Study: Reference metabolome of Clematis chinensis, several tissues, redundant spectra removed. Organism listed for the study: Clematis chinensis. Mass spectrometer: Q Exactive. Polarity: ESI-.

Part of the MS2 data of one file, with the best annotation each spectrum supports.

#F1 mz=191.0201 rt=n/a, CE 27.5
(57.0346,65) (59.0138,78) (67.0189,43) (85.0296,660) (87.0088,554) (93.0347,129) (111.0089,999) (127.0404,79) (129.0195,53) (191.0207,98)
[M-H]-, C6H8O7, C(O)(CC(=O)O)(CC(=O)O)C(=O)O, Citric acid [level 2].
Assigned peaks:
- 191.0207 = C6H7O7- precursor
- 129.0195 = C5H5O4-
- 111.0089 = C5H3O3-
- 87.0088 = C3H3O3-
- 85.0296 = C4H5O2-
- 67.0189 = C4H3O-
- 59.0138 = C2H3O2- acetate or sugar cross-ring ion
- 57.0346 = C3H5O-

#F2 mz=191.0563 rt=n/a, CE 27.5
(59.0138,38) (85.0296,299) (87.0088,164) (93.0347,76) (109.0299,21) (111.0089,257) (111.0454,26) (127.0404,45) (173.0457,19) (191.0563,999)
C7H12O6, [M-H]-: Quinic acid or an isomer (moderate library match). O=C(O)C1(O)CC(O)C(O)C(O)C1.
Assigned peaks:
- 191.0563 = C7H11O6- precursor
- 173.0457 = C7H9O5-
- 127.0404 = C6H7O3-
- 111.0454 = C6H7O2-
- 109.0299 = C6H5O2-
- 93.0347 = C6H5O-
- 87.0088 = C3H3O3-
- 85.0296 = C4H5O2-
- 59.0138 = C2H3O2-

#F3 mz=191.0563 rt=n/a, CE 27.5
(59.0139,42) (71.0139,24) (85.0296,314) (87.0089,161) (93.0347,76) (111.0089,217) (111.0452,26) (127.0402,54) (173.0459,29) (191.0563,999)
C7H12O6, [M-H]-: Quinic acid or an isomer (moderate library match). O=C(O)C1(O)CC(O)C(O)C(O)C1.
Assigned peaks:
- 191.0563 = C7H11O6- precursor
- 173.0459 = C7H9O5-
- 127.0402 = C6H7O3-
- 111.0452 = C6H7O2-
- 93.0347 = C6H5O-
- 87.0089 = C3H3O3-
- 85.0296 = C4H5O2-
- 71.0139 = C3H3O2-
- 59.0139 = C2H3O2-

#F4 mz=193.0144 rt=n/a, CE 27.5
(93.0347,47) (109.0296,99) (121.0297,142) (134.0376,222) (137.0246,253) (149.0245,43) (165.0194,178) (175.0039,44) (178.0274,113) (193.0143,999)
Composition C9H5O5-; not identified further.
Assigned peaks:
- 193.0143 = C9H5O5- precursor
- 165.0194 = C8H5O4-
- 149.0245 = C8H5O3-
- 137.0246 = C7H5O3-
- 121.0297 = C7H5O2-
- 109.0296 = C6H5O2-
- 93.0347 = C6H5O-

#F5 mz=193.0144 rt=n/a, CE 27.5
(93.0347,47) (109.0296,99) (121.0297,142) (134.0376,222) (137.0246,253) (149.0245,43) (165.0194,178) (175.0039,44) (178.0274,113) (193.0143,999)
Composition C9H5O5-; not identified further.
Assigned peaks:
- 193.0143 = C9H5O5- precursor
- 165.0194 = C8H5O4-
- 149.0245 = C8H5O3-
- 137.0246 = C7H5O3-
- 121.0297 = C7H5O2-
- 109.0296 = C6H5O2-
- 93.0347 = C6H5O-

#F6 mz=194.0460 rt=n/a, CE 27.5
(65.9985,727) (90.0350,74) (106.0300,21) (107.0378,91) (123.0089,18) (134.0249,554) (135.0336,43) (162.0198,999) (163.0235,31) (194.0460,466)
Composition C9H8NO4-; not identified further.
Assigned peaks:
- 194.0460 = C9H8NO4- precursor
- 134.0249 = C7H4NO2-
- 90.0350 = C6H4N-
- 65.9985 = C3NO-

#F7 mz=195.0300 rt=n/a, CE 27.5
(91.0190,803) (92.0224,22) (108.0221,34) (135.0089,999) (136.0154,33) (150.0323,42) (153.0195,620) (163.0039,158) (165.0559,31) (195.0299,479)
Composition C9H7O5-; not identified further.
Assigned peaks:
- 195.0299 = C9H7O5- precursor
- 153.0195 = C7H5O4-

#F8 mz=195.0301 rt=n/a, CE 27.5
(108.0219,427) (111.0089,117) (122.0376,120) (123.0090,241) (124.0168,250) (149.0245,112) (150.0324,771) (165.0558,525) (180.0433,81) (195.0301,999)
Composition C9H7O5-; not identified further.
Assigned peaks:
- 195.0301 = C9H7O5- precursor
- 150.0324 = C8H6O3-•
- 149.0245 = C8H5O3-
- 124.0168 = C6H4O3-•
- 122.0376 = C7H6O2-•
- 111.0089 = C5H3O3-
- 108.0219 = C6H4O2-•

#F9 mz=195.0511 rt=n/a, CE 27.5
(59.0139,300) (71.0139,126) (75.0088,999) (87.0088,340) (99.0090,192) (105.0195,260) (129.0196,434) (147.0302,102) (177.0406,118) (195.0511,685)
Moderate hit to Gluconic acid, O=C(O)C(O)C(O)C(O)C(O)CO; C6H12O7 as [M-H]-. The formula is firmer than the structure.
Assigned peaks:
- 195.0511 = C6H11O7- precursor
- 177.0406 = C6H9O6-
- 129.0196 = C5H5O4-
- 99.0090 = C4H3O3-
- 87.0088 = C3H3O3-
- 75.0088 = C2H3O3-
- 71.0139 = C3H3O2-
- 59.0139 = C2H3O2-

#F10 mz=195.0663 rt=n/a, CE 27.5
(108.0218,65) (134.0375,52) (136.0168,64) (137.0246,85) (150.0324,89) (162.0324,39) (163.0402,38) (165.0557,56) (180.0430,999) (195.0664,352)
Composition C10H11O4-; not identified further.
Assigned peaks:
- 195.0664 = C10H11O4- precursor
- 180.0430 = C9H8O4-•
- 165.0557 = C9H9O3-
- 137.0246 = C7H5O3-

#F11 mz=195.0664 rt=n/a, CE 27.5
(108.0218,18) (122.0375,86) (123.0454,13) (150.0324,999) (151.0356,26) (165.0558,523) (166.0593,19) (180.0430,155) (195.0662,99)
Composition C10H11O4-; not identified further.
Assigned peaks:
- 195.0662 = C10H11O4- precursor
- 180.0430 = C9H8O4-•
- 165.0558 = C9H9O3-
- 150.0324 = C8H6O3-•

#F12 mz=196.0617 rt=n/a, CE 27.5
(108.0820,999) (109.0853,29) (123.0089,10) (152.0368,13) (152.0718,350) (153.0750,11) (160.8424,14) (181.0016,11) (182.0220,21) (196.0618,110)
Ion C9H10NO4-, likely [M-H]- of C9H11NO4; structure open.
Assigned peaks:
- 196.0618 = C9H10NO4- precursor
- 152.0718 = C8H10NO2-
- 108.0820 = C7H10N-

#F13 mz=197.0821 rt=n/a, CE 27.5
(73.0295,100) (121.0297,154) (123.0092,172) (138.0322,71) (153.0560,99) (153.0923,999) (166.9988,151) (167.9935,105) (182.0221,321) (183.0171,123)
Ion C10H13O4-, likely [M-H]- of C10H14O4; structure open.
Assigned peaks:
- 153.0923 = C9H13O2-
- 153.0560 = C8H9O3-
- 121.0297 = C7H5O2-
- 73.0295 = C3H5O2-

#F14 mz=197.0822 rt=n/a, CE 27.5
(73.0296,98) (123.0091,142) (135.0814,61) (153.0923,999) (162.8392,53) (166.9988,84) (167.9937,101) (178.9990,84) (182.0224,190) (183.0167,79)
Ion C10H13O4-, likely [M-H]- of C10H14O4; structure open.
Assigned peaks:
- 153.0923 = C9H13O2-
- 135.0814 = C9H11O-
- 73.0296 = C3H5O2-

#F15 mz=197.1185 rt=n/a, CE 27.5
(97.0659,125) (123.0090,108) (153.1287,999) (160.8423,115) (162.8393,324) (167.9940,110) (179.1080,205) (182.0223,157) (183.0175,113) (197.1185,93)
Composition C11H17O3-; not identified further.
Assigned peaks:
- 197.1185 = C11H17O3- precursor
- 179.1080 = C11H15O2-
- 153.1287 = C10H17O-
- 97.0659 = C6H9O-

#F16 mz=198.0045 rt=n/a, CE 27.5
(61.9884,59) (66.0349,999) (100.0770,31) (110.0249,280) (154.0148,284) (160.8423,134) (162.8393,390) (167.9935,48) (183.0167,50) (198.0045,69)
Ion C7H4NO6-, likely [M-H]- of C7H5NO6; structure open.
Assigned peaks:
- 198.0045 = C7H4NO6- precursor
- 154.0148 = C6H4NO4-
- 110.0249 = C5H4NO2-
- 66.0349 = C4H4N-
Ranked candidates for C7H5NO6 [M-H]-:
- 1H-pyrrole-2,3,5-tricarboxylic acid, O=C(O)c1cc(C(=O)O)c(C(=O)O)[nH]1: 38%
- 4-hydroxy-6-oxo-1H-pyridine-2,3-dicarboxylic acid, O=C(O)c1[nH]c(=O)cc(O)c1C(=O)O: 4%
- 1H-pyrrole-2,3,4-tricarboxylic acid, O=C(O)c1c[nH]c(C(=O)O)c1C(=O)O: 4%
- other: 54%

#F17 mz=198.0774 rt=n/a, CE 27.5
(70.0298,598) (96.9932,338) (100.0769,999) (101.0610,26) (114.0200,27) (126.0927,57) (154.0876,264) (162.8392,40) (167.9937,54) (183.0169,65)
Composition C9H12NO4-; not identified further.
Assigned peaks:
- 154.0876 = C8H12NO2-
- 126.0927 = C7H12NO-
- 100.0769 = C5H10NO-
- 96.9932 = C4HO3-
- 70.0298 = C3H4NO-

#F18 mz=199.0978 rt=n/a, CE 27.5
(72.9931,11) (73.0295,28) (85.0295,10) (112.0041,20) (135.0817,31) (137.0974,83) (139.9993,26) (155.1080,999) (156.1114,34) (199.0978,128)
Composition C10H15O4-; not identified further.
Assigned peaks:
- 199.0978 = C10H15O4- precursor
- 155.1080 = C9H15O2-
- 137.0974 = C9H13O-

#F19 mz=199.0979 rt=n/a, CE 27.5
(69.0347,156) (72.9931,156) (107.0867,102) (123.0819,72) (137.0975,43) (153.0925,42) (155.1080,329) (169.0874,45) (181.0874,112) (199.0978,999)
Composition C10H15O4-; not identified further.
Assigned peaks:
- 199.0978 = C10H15O4- precursor
- 181.0874 = C10H13O3-
- 169.0874 = C9H13O3-
- 155.1080 = C9H15O2-
- 153.0925 = C9H13O2-
- 137.0975 = C9H13O-
- 123.0819 = C8H11O-
- 107.0867 = C8H11-
- 72.9931 = C2HO3-
- 69.0347 = C4H5O-

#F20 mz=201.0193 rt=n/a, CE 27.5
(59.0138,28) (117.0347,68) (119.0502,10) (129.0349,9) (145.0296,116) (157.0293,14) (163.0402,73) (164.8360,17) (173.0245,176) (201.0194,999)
Ion C11H5O4-, likely [M-H]- of C11H6O4; structure open.
Assigned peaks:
- 201.0194 = C11H5O4- precursor
- 145.0296 = C9H5O2-
- 129.0349 = C9H5O-
- 117.0347 = C8H5O-
Ranked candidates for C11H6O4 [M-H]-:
- Xanthotoxol, O=c1ccc2cc3ccoc3c(O)c2o1: 14%
- Bergaptol, O=c1ccc2c(O)c3ccoc3cc2o1: 7%
- Heratomol, O=c1ccc2cc(O)c3occc3c2o1: 5%
- 6-hydroxyfuro[3,2-g]chromen-7-one, O=c1oc2cc3occc3cc2cc1O (in silico): 4%
- other: 70%

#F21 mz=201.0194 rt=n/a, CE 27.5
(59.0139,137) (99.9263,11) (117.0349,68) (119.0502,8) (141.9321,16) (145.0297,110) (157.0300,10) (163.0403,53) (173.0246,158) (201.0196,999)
Ion C11H5O4-, likely [M-H]- of C11H6O4; structure open.
Assigned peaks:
- 201.0196 = C11H5O4- precursor
- 145.0297 = C9H5O2-
- 117.0349 = C8H5O-
Ranked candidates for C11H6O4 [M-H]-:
- Xanthotoxol, O=c1ccc2cc3ccoc3c(O)c2o1: 14%
- Bergaptol, O=c1ccc2c(O)c3ccoc3cc2o1: 7%
- Heratomol, O=c1ccc2cc(O)c3occc3c2o1: 5%
- 6-hydroxyfuro[3,2-g]chromen-7-one, O=c1oc2cc3occc3cc2cc1O (in silico): 4%
- other: 70%

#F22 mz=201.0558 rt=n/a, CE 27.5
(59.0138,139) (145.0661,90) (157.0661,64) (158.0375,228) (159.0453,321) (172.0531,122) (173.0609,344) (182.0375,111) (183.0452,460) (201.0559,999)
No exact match. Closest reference: Beijinchrome D, CC(=O)c1c(O)cc2cccc3c2c1CC(C)(O)O3 ([M-H]- 257.0819), shifted by -56.0262 (-C3H4O). Formula C12H10O3, [M-H]-. The formula is firmer than the structure.
Assigned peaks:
- 201.0559 = C12H9O3- precursor
- 183.0452 = C12H7O2-
- 173.0609 = C11H9O2-
- 172.0531 = C11H8O2-•
- 159.0453 = C10H7O2-
- 158.0375 = C10H6O2-•
- 145.0661 = C10H9O-
- 59.0138 = C2H3O2-

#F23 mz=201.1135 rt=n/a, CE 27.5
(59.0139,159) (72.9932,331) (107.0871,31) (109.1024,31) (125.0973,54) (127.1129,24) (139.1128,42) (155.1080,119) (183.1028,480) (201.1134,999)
Composition C10H17O4-; not identified further.
Assigned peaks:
- 201.1134 = C10H17O4- precursor
- 183.1028 = C10H15O3-
- 155.1080 = C9H15O2-
- 139.1128 = C9H15O-
- 127.1129 = C8H15O-
- 125.0973 = C8H13O-
- 109.1024 = C8H13-
- 107.0871 = C8H11-
- 72.9932 = C2HO3-
- 59.0139 = C2H3O2-

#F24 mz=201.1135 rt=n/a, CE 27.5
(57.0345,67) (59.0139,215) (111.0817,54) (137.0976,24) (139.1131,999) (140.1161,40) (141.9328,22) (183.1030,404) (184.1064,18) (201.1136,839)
Neutral formula C10H18O4 ([M-H]-); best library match Sebacic acid, SMILES O=C(O)CCCCCCCCC(=O)O. Shorthand FA 10:1;O2. No standard was run, so an isomer is possible.
Assigned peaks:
- 201.1136 = C10H17O4- precursor
- 183.1030 = C10H15O3-
- 139.1131 = C9H15O-
- 137.0976 = C9H13O-
- 111.0817 = C7H11O-
- 57.0345 = C3H5O-

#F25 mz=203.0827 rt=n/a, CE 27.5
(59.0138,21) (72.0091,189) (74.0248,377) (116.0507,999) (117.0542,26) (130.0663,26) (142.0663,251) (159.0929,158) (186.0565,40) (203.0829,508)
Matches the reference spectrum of Tryptophan. Formula C11H12N2O2, ion [M-H]-, structure NC(Cc1c[nH]c2ccccc12)C(=O)O.
Assigned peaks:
- 203.0829 = C11H11N2O2- precursor
- 186.0565 = C11H8NO2-
- 159.0929 = C10H11N2-
- 142.0663 = C10H8N-
- 130.0663 = C9H8N- from *Cc1c[nH]c2ccccc12
- 116.0507 = C8H6N- from *c1c[nH]c2ccccc12
- 74.0248 = C2H4NO2- glycinate
- 72.0091 = C2H2NO2-

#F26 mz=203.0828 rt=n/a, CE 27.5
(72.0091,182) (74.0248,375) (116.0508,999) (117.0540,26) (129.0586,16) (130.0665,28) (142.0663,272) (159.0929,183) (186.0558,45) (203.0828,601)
Tryptophan, C11H12N2O2, [M-H]-, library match (level 2). SMILES OC(=O)C(N)Cc1c[nH]c2ccccc12 A positional isomer or stereoisomer could give the same spectrum.
Assigned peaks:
- 203.0828 = C11H11N2O2- precursor
- 186.0558 = C11H8NO2-
- 159.0929 = C10H11N2-
- 142.0663 = C10H8N-
- 130.0665 = C9H8N- from *Cc1c[nH]c2ccccc12
- 116.0508 = C8H6N- from *c1c[nH]c2ccccc12
- 74.0248 = C2H4NO2- glycinate
- 72.0091 = C2H2NO2-

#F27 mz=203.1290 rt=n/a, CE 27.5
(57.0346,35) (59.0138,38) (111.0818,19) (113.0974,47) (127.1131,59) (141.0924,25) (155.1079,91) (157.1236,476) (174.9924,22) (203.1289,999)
Composition C10H19O4-; not identified further.
Assigned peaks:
- 203.1289 = C10H19O4- precursor
- 157.1236 = C9H17O2-
- 155.1079 = C9H15O2-
- 141.0924 = C8H13O2-
- 127.1131 = C8H15O-
- 113.0974 = C7H13O-
- 59.0138 = C2H3O2-
- 57.0346 = C3H5O-

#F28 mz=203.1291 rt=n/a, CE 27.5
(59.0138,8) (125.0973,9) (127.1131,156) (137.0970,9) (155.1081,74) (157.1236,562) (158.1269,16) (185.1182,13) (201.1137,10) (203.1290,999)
Composition C10H19O4-; not identified further.
Assigned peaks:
- 203.1290 = C10H19O4- precursor
- 157.1236 = C9H17O2-
- 155.1081 = C9H15O2-
- 127.1131 = C8H15O-

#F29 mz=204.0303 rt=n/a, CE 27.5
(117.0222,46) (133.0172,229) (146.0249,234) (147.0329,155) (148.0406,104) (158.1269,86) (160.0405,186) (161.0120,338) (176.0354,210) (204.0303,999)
Composition C10H6NO4-; not identified further.
Assigned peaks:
- 204.0303 = C10H6NO4- precursor
- 176.0354 = C9H6NO3-
- 160.0405 = C9H6NO2-
- 148.0406 = C8H6NO2-
- 147.0329 = C8H5NO2-•

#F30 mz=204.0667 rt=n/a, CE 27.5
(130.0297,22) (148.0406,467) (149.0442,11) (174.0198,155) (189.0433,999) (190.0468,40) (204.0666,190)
Ion C11H10NO3-, likely [M-H]- of C11H11NO3; structure open.
Assigned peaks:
- 204.0666 = C11H10NO3- precursor
- 189.0433 = C10H7NO3-•
- 148.0406 = C8H6NO2-

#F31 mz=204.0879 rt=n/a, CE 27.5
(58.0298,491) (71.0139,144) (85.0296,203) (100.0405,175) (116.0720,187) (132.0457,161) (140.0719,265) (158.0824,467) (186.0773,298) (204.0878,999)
Composition C8H14NO5-; not identified further.
Assigned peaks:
- 204.0878 = C8H14NO5- precursor
- 186.0773 = C8H12NO4-
- 158.0824 = C7H12NO3-
- 140.0719 = C7H10NO2-
- 132.0457 = C8H6NO-
- 116.0720 = C5H10NO2-
- 100.0405 = C4H6NO2-
- 85.0296 = C4H5O2-
- 71.0139 = C3H3O2-
- 58.0298 = C2H4NO-

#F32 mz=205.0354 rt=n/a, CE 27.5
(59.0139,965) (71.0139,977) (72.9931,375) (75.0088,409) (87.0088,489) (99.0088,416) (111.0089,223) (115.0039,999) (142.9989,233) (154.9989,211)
Composition C7H9O7-; not identified further.
Assigned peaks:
- 142.9989 = C5H3O5-
- 115.0039 = C4H3O4-
- 111.0089 = C5H3O3-
- 99.0088 = C4H3O3-
- 87.0088 = C3H3O3-
- 75.0088 = C2H3O3-
- 72.9931 = C2HO3-
- 71.0139 = C3H3O2-
- 59.0139 = C2H3O2-

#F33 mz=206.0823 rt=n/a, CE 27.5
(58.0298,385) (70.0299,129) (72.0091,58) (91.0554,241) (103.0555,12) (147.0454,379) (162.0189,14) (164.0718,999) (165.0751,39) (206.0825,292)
C11H13NO3, seen as [M-H]-. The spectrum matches N-acetylphenylalanine, CC(=O)NC(Cc1ccccc1)C(=O)O (MSI level 2). Isomers are not excluded.
Assigned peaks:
- 206.0825 = C11H12NO3- precursor
- 164.0718 = C9H10NO2-
- 147.0454 = C9H7O2- from *C(Cc1ccccc1)C(=O)O
- 91.0554 = C7H7- from *Cc1ccccc1
- 72.0091 = C2H2NO2-
- 70.0299 = C3H4NO-
- 58.0298 = C2H4NO-

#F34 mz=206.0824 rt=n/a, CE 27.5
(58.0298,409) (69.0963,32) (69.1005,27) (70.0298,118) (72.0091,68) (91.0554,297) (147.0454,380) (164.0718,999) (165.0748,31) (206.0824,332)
N-acetylphenylalanine, C11H13NO3, [M-H]-, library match (level 2). SMILES CC(=O)NC(Cc1ccccc1)C(=O)O.
Assigned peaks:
- 206.0824 = C11H12NO3- precursor
- 164.0718 = C9H10NO2-
- 147.0454 = C9H7O2- from *C(Cc1ccccc1)C(=O)O
- 91.0554 = C7H7- from *Cc1ccccc1
- 72.0091 = C2H2NO2-
- 70.0298 = C3H4NO-
- 58.0298 = C2H4NO-

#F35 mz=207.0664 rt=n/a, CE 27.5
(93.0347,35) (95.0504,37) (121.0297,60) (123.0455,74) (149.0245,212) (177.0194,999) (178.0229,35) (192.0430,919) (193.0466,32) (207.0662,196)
C11H12O4, seen as [M-H]-. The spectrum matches Sinapaldehyde, COc1cc(C=CC=O)cc(OC)c1O (MSI level 2).
Assigned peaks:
- 207.0662 = C11H11O4- precursor
- 192.0430 = C10H8O4-•
- 177.0194 = C9H5O4-
- 149.0245 = C8H5O3-
- 123.0455 = C7H7O2-
- 121.0297 = C7H5O2-

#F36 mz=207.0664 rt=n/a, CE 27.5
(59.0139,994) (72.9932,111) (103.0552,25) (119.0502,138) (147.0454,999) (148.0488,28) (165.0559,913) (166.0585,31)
Composition C11H11O4-; not identified further.
Assigned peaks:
- 165.0559 = C9H9O3-
- 147.0454 = C9H7O2-
- 119.0502 = C8H7O-
- 72.9932 = C2HO3-
- 59.0139 = C2H3O2-

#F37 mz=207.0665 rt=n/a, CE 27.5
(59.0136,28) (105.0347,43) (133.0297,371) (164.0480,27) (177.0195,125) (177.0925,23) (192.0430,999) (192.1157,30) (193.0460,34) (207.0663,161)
C11H12O4, seen as [M-H]-. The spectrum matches Methyl ferulate, COC(=O)C=Cc1ccc(O)c(OC)c1 (MSI level 2). Stereochemistry is not determined.
Assigned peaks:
- 207.0663 = C11H11O4- precursor
- 192.0430 = C10H8O4-•
- 177.0195 = C9H5O4-
- 133.0297 = C8H5O2-
- 105.0347 = C7H5O-

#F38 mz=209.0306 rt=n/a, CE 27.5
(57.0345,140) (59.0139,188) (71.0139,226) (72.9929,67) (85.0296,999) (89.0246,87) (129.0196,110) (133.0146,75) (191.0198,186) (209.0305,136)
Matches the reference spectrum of Mucic acid. Formula C6H10O8, ion [M-H]-, structure O=C(O)C(O)C(O)C(O)C(O)C(=O)O.
Assigned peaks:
- 209.0305 = C6H9O8- precursor
- 191.0198 = C6H7O7-
- 133.0146 = C4H5O5- from *C(O)C(O)C(O)C(=O)O
- 129.0196 = C5H5O4-
- 89.0246 = C3H5O3-
- 85.0296 = C4H5O2-
- 72.9929 = C2HO3-
- 71.0139 = C3H3O2-
- 59.0139 = C2H3O2- acetate or sugar cross-ring ion
- 57.0345 = C3H5O-
